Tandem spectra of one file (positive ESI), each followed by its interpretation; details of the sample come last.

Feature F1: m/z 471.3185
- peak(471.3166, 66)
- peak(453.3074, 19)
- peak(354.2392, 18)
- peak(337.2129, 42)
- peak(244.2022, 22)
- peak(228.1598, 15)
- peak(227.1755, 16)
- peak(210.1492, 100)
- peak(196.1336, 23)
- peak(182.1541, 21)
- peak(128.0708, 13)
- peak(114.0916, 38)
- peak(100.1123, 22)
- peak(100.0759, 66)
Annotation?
Likely formula C23H42N4O6 ([M+H]+, ion C23H43N4O6+). Eluted at 251 s.
Annotated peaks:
  m/z 471.3166 C23H43N4O6+ precursor
  m/z 453.3074 C23H41N4O5+ (loss of H2O)
  m/z 354.2392 C18H32N3O4+
  m/z 337.2129 C18H29N2O4+
  m/z 244.2022 C12H26N3O2+
  m/z 228.1598 C12H22NO3+
  m/z 227.1755 C12H23N2O2+
  m/z 210.1492 C12H20NO2+
  m/z 196.1336 C11H18NO2+
  m/z 182.1541 C11H20NO+
  m/z 128.0708 C6H10NO2+
  m/z 114.0916 C6H12NO+
  m/z 100.1123 C6H14N+
  m/z 100.0759 C5H10NO+

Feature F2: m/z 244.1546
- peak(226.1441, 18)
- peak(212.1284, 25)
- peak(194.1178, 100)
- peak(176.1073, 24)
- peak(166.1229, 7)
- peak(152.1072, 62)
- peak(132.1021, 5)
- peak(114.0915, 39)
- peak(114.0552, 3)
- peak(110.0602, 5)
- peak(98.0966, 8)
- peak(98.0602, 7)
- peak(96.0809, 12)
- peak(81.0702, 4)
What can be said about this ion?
Ion formula C12H22NO4+; adduct and structure open. Eluted at 284 s.
Annotated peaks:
  m/z 226.1441 C12H20NO3+ (loss of H2O)
  m/z 212.1284 C11H18NO3+ (loss of CH4O)
  m/z 194.1178 C11H16NO2+ (loss of CH6O2)
  m/z 176.1073 C11H14NO+ (loss of CH8O3)
  m/z 166.1229 C10H16NO+ (loss of C2H6O3)
  m/z 152.1072 C9H14NO+ (loss of C3H8O3)
  m/z 132.1021 C6H14NO2+
  m/z 114.0915 C6H12NO+
  m/z 110.0602 C6H8NO+
  m/z 98.0966 C6H12N+
  m/z 98.0602 C5H8NO+
  m/z 96.0809 C6H10N+
  m/z 81.0702 C6H9+

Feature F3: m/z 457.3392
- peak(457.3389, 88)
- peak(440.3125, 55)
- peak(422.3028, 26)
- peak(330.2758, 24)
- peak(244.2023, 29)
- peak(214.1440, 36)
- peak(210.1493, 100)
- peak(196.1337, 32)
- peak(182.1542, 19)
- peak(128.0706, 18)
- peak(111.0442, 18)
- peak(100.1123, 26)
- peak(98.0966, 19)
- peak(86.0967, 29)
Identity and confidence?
Likely formula C23H44N4O5 ([M+H]+, ion C23H45N4O5+). Eluted at 250 s.
Annotated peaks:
  m/z 457.3389 C23H45N4O5+ precursor
  m/z 440.3125 C23H42N3O5+ (loss of NH3)
  m/z 422.3028 C23H40N3O4+ (loss of H2O + NH3)
  m/z 330.2758 C17H36N3O3+
  m/z 244.2023 C12H26N3O2+
  m/z 214.1440 C11H20NO3+
  m/z 210.1493 C12H20NO2+
  m/z 196.1337 C11H18NO2+
  m/z 182.1542 C11H20NO+
  m/z 128.0706 C6H10NO2+
  m/z 111.0442 C6H7O2+
  m/z 100.1123 C6H14N+
  m/z 98.0966 C6H12N+
  m/z 86.0967 C5H12N+

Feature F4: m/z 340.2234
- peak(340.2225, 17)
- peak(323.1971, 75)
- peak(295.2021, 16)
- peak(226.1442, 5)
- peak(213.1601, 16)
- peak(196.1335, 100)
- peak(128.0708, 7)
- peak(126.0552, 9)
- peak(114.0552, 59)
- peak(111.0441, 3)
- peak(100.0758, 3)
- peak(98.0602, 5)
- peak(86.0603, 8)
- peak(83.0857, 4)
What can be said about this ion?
Best ion formula, uncertain: C17H30N3O4+. Eluted at 283 s.
Annotated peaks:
  m/z 340.2225 C17H30N3O4+ precursor
  m/z 323.1971 C17H27N2O4+ (loss of NH3)
  m/z 295.2021 C16H27N2O3+ (loss of CH3NO)
  m/z 226.1442 C12H20NO3+
  m/z 213.1601 C11H21N2O2+
  m/z 196.1335 C11H18NO2+
  m/z 128.0708 C6H10NO2+
  m/z 126.0552 C6H8NO2+
  m/z 114.0552 C5H8NO2+
  m/z 98.0602 C5H8NO+
  m/z 86.0603 C4H8NO+

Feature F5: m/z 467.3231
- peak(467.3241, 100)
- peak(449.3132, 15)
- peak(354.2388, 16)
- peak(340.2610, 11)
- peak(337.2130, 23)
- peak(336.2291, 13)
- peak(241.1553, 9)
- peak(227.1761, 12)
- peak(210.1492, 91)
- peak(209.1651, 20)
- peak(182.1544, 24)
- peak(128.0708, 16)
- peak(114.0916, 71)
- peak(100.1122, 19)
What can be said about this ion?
Likely formula C24H42N4O5 ([M+H]+, ion C24H43N4O5+). Eluted at 283 s.
Annotated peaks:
  m/z 467.3241 C24H43N4O5+ precursor
  m/z 449.3132 C24H41N4O4+ (loss of H2O)
  m/z 354.2388 C18H32N3O4+
  m/z 337.2130 C18H29N2O4+
  m/z 336.2291 C18H30N3O3+
  m/z 241.1553 C12H21N2O3+
  m/z 227.1761 C12H23N2O2+
  m/z 210.1492 C12H20NO2+
  m/z 209.1651 C12H21N2O+
  m/z 182.1544 C11H20NO+
  m/z 128.0708 C6H10NO2+
  m/z 114.0916 C6H12NO+
  m/z 100.1122 C6H14N+

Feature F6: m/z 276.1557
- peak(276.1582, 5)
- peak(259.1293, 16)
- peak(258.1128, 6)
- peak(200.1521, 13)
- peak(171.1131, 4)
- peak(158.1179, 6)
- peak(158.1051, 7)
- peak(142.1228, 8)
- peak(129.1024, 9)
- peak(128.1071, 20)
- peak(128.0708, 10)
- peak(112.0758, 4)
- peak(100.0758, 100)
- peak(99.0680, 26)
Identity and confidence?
Likely formula C11H21N3O5 ([M+H]+, ion C11H22N3O5+). Eluted at 292 s.
Annotated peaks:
  m/z 276.1582 C11H22N3O5+ precursor
  m/z 259.1293 C11H19N2O5+ (loss of NH3)
  m/z 171.1131 C8H15N2O2+
  m/z 158.1179 C8H16NO2+
  m/z 142.1228 C8H16NO+
  m/z 129.1024 C6H13N2O+
  m/z 128.1071 C7H14NO+
  m/z 128.0708 C6H10NO2+
  m/z 112.0758 C6H10NO+
  m/z 100.0758 C5H10NO+

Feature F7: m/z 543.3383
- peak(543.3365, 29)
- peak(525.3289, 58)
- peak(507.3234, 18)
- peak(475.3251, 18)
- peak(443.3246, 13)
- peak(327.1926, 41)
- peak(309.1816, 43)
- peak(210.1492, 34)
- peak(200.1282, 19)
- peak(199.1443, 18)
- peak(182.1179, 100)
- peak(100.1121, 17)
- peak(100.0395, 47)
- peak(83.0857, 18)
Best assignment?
Likely formula C26H46N4O8 ([M+H]+, ion C26H47N4O8+). Eluted at 282 s.
Annotated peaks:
  m/z 543.3365 C26H47N4O8+ precursor
  m/z 525.3289 C26H45N4O7+ (loss of H2O)
  m/z 327.1926 C16H27N2O5+
  m/z 309.1816 C16H25N2O4+
  m/z 210.1492 C12H20NO2+
  m/z 200.1282 C10H18NO3+
  m/z 199.1443 C10H19N2O2+
  m/z 182.1179 C10H16NO2+
  m/z 100.1121 C6H14N+
  m/z 100.0395 C4H6NO2+
  m/z 83.0857 C6H11+

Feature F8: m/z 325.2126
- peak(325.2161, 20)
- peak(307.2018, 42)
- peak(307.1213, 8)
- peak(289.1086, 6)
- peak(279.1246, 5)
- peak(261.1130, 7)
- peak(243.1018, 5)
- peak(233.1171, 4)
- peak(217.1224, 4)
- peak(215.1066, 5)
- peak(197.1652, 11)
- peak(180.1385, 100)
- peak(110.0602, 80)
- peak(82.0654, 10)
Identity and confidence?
Ion formula C17H29N2O4+; adduct and structure open. Eluted at 255 s.
Annotated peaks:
  m/z 325.2161 C17H29N2O4+ precursor
  m/z 307.2018 C17H27N2O3+ (loss of H2O)
  m/z 233.1171 C14H17O3+ (loss of C3H12N2O)
  m/z 217.1224 C14H17O2+
  m/z 215.1066 C14H15O2+
  m/z 197.1652 C11H21N2O+
  m/z 180.1385 C11H18NO+
  m/z 110.0602 C6H8NO+
  m/z 82.0654 C5H8N+

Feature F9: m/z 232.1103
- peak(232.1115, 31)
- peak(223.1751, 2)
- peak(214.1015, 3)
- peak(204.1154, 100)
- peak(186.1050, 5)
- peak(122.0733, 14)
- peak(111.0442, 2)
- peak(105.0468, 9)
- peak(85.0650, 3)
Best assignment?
Ion formula C11H19ClNO2+; adduct and structure open. Eluted at 289 s.
Annotated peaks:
  m/z 232.1115 C11H19ClNO2+ precursor
  m/z 204.1154 C10H19ClNO+ (loss of CO)
  m/z 186.1050 C10H17ClN+ (loss of CH2O2)
  m/z 122.0733 C5H13ClN+
  m/z 105.0468 C5H10Cl+

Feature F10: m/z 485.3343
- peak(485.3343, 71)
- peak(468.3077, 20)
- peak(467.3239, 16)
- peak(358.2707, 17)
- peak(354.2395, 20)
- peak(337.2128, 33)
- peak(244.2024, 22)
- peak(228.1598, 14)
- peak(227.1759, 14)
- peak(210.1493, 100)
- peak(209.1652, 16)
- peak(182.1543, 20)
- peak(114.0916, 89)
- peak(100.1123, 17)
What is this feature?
Likely formula C24H44N4O6 ([M+H]+, ion C24H45N4O6+). Likely class: Fatty Acyls. Eluted at 273 s.
Annotated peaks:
  m/z 485.3343 C24H45N4O6+ precursor
  m/z 468.3077 C24H42N3O6+ (loss of NH3)
  m/z 467.3239 C24H43N4O5+ (loss of H2O)
  m/z 358.2707 C18H36N3O4+
  m/z 354.2395 C18H32N3O4+
  m/z 337.2128 C18H29N2O4+
  m/z 244.2024 C12H26N3O2+
  m/z 228.1598 C12H22NO3+
  m/z 227.1759 C12H23N2O2+
  m/z 210.1493 C12H20NO2+
  m/z 209.1652 C12H21N2O+
  m/z 182.1543 C11H20NO+
  m/z 114.0916 C6H12NO+
  m/z 100.1123 C6H14N+

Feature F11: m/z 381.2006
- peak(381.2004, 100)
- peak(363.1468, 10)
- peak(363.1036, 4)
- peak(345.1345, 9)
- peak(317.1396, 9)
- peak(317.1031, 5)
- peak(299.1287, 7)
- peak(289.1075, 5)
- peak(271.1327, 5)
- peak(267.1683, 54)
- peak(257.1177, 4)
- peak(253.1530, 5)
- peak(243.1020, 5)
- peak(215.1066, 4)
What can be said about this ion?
Likely formula C17H30N2O6 ([M+Na]+, ion C17H30N2NaO6+). This ion alone may not settle the call. Eluted at 253 s.
Annotated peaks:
  m/z 381.2004 C17H30N2NaO6+ precursor
  m/z 267.1683 C12H24N2NaO3+
  m/z 257.1177 C16H17O3+
  m/z 253.1530 C11H22N2NaO3+
  m/z 243.1020 C15H15O3+
  m/z 215.1066 C14H15O2+

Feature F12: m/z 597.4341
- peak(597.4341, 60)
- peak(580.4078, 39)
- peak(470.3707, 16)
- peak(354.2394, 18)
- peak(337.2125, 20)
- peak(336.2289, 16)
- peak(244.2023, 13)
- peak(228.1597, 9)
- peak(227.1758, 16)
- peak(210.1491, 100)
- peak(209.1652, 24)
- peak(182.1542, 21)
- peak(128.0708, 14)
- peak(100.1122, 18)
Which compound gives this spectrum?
Likely formula C30H56N6O6 ([M+H]+, ion C30H57N6O6+). Eluted at 271 s.
Annotated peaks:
  m/z 597.4341 C30H57N6O6+ precursor
  m/z 580.4078 C30H54N5O6+ (loss of NH3)
  m/z 470.3707 C24H48N5O4+
  m/z 354.2394 C18H32N3O4+
  m/z 337.2125 C18H29N2O4+
  m/z 336.2289 C18H30N3O3+
  m/z 244.2023 C12H26N3O2+
  m/z 228.1597 C12H22NO3+
  m/z 227.1758 C12H23N2O2+
  m/z 210.1491 C12H20NO2+
  m/z 209.1652 C12H21N2O+
  m/z 182.1542 C11H20NO+
  m/z 128.0708 C6H10NO2+
  m/z 100.1122 C6H14N+
Possible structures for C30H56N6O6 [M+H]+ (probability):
  NC(=O)CCCCC(=O)NCCCCCCNC(=O)CCCCC(=O)NCCCCCCNC(=O)CCCCC(N)=O (in silico) (0.14)
  something else (0.86)

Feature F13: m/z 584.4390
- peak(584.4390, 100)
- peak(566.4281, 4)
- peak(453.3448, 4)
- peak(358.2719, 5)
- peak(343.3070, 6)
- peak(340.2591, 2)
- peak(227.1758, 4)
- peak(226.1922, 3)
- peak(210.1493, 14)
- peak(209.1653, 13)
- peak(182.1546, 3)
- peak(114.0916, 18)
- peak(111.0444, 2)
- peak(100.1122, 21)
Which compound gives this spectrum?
Likely formula C30H57N5O6 ([M+H]+, ion C30H58N5O6+). Likely class: Fatty Acyls. Eluted at 266 s.
Annotated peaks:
  m/z 584.4390 C30H58N5O6+ precursor
  m/z 566.4281 C30H56N5O5+ (loss of H2O)
  m/z 453.3448 C24H45N4O4+
  m/z 343.3070 C18H39N4O2+
  m/z 340.2591 C18H34N3O3+
  m/z 227.1758 C12H23N2O2+
  m/z 226.1922 C12H24N3O+
  m/z 210.1493 C12H20NO2+
  m/z 209.1653 C12H21N2O+
  m/z 182.1546 C11H20NO+
  m/z 114.0916 C6H12NO+
  m/z 111.0444 C6H7O2+
  m/z 100.1122 C6H14N+

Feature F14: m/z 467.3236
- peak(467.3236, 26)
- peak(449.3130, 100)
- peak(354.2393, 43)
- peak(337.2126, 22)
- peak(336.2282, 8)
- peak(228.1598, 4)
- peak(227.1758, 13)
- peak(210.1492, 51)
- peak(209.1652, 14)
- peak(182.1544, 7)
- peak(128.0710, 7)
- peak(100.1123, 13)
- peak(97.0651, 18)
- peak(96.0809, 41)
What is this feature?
Likely formula C24H42N4O5 ([M+H]+, ion C24H43N4O5+). Eluted at 247 s.
Annotated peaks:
  m/z 467.3236 C24H43N4O5+ precursor
  m/z 449.3130 C24H41N4O4+ (loss of H2O)
  m/z 354.2393 C18H32N3O4+
  m/z 337.2126 C18H29N2O4+
  m/z 336.2282 C18H30N3O3+
  m/z 228.1598 C12H22NO3+
  m/z 227.1758 C12H23N2O2+
  m/z 210.1492 C12H20NO2+
  m/z 209.1652 C12H21N2O+
  m/z 182.1544 C11H20NO+
  m/z 128.0710 C6H10NO2+
  m/z 100.1123 C6H14N+
  m/z 97.0651 C6H9O+
  m/z 96.0809 C6H10N+

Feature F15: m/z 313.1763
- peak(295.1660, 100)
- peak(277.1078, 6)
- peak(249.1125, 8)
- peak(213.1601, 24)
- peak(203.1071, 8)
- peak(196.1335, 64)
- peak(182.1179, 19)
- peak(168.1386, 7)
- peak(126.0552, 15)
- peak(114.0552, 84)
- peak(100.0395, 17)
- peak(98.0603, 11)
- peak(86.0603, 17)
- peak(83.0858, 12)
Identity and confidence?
Likely formula C15H24N2O5 ([M+H]+, ion C15H25N2O5+). Eluted at 290 s.
Annotated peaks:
  m/z 295.1660 C15H23N2O4+ (loss of H2O)
  m/z 249.1125 C14H17O4+ (loss of CH8N2O)
  m/z 213.1601 C11H21N2O2+
  m/z 203.1071 C13H15O2+
  m/z 196.1335 C11H18NO2+
  m/z 182.1179 C10H16NO2+
  m/z 168.1386 C10H18NO+
  m/z 126.0552 C6H8NO2+
  m/z 114.0552 C5H8NO2+
  m/z 100.0395 C4H6NO2+
  m/z 98.0603 C5H8NO+
  m/z 86.0603 C4H8NO+
  m/z 83.0858 C6H11+

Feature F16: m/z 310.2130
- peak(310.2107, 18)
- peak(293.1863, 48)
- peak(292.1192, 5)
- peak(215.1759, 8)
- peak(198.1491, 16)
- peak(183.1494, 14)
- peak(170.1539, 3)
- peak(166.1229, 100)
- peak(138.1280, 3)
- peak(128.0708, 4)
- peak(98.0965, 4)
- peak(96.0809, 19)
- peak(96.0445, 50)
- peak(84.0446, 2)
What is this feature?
Ion formula C16H28N3O3+; adduct and structure open. Eluted at 260 s.
Annotated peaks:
  m/z 310.2107 C16H28N3O3+ precursor
  m/z 293.1863 C16H25N2O3+ (loss of NH3)
  m/z 215.1759 C11H23N2O2+ (loss of C5H5NO)
  m/z 198.1491 C11H20NO2+
  m/z 183.1494 C10H19N2O+
  m/z 166.1229 C10H16NO+
  m/z 96.0809 C6H10N+
  m/z 96.0445 C5H6NO+

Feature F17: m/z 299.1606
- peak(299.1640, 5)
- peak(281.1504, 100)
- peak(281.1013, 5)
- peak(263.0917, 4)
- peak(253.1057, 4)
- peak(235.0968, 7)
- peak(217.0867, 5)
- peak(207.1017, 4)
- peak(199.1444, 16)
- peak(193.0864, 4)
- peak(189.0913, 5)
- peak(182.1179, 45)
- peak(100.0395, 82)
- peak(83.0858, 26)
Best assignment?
Best ion formula, uncertain: C14H23N2O5+. Eluted at 247 s.
Annotated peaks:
  m/z 299.1640 C14H23N2O5+ precursor
  m/z 281.1504 C14H21N2O4+ (loss of H2O)
  m/z 235.0968 C13H15O4+ (loss of CH8N2O)
  m/z 217.0867 C13H13O3+ (loss of CH10N2O2)
  m/z 207.1017 C12H15O3+ (loss of C2H8N2O2)
  m/z 199.1444 C10H19N2O2+
  m/z 189.0913 C12H13O2+
  m/z 182.1179 C10H16NO2+
  m/z 100.0395 C4H6NO2+
  m/z 83.0858 C6H11+

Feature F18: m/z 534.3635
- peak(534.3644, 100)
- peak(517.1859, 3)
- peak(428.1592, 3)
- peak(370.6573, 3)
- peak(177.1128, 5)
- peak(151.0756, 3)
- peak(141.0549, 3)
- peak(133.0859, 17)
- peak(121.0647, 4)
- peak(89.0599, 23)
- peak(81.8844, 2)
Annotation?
Likely formula C26H49N5O5 ([M+Na]+, ion C26H49N5NaO5+). This ion alone may not settle the call. Eluted at 275 s.
Annotated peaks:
  m/z 534.3644 C26H49N5NaO5+ precursor
  m/z 151.0756 C9H11O2+
  m/z 141.0549 C7H9O3+
  m/z 121.0647 C8H9O+

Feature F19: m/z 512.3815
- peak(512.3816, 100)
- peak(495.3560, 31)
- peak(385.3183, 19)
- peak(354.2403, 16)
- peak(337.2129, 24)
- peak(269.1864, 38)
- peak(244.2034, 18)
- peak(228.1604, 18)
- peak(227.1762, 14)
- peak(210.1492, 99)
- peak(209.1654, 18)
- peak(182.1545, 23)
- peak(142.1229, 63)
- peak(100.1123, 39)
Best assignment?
Likely formula C26H49N5O5 ([M+H]+, ion C26H50N5O5+). Eluted at 274 s.
Annotated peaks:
  m/z 512.3816 C26H50N5O5+ precursor
  m/z 495.3560 C26H47N4O5+ (loss of NH3)
  m/z 385.3183 C20H41N4O3+
  m/z 354.2403 C20H34O5+•
  m/z 337.2129 C18H29N2O4+
  m/z 269.1864 C14H25N2O3+
  m/z 228.1604 C12H22NO3+
  m/z 227.1762 C12H23N2O2+
  m/z 210.1492 C12H20NO2+
  m/z 209.1654 C12H21N2O+
  m/z 182.1545 C11H20NO+
  m/z 142.1229 C8H16NO+
  m/z 100.1123 C6H14N+

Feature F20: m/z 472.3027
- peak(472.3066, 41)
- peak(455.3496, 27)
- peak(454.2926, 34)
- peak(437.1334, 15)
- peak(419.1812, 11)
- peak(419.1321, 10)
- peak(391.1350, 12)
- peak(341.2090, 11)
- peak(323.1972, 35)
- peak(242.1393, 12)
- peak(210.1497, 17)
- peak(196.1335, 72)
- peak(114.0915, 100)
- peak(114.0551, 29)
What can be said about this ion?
Likely formula C23H41N3O7 ([M+H]+, ion C23H42N3O7+). Eluted at 285 s.
Annotated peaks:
  m/z 472.3066 C23H42N3O7+ precursor
  m/z 454.2926 C23H40N3O6+ (loss of H2O)
  m/z 323.1972 C17H27N2O4+
  m/z 242.1393 C12H20NO4+
  m/z 210.1497 C12H20NO2+
  m/z 196.1335 C11H18NO2+
  m/z 114.0915 C6H12NO+
  m/z 114.0551 C5H8NO2+

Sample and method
Source given for the study: environmental samples
Instrument: Q Exactive
Sample: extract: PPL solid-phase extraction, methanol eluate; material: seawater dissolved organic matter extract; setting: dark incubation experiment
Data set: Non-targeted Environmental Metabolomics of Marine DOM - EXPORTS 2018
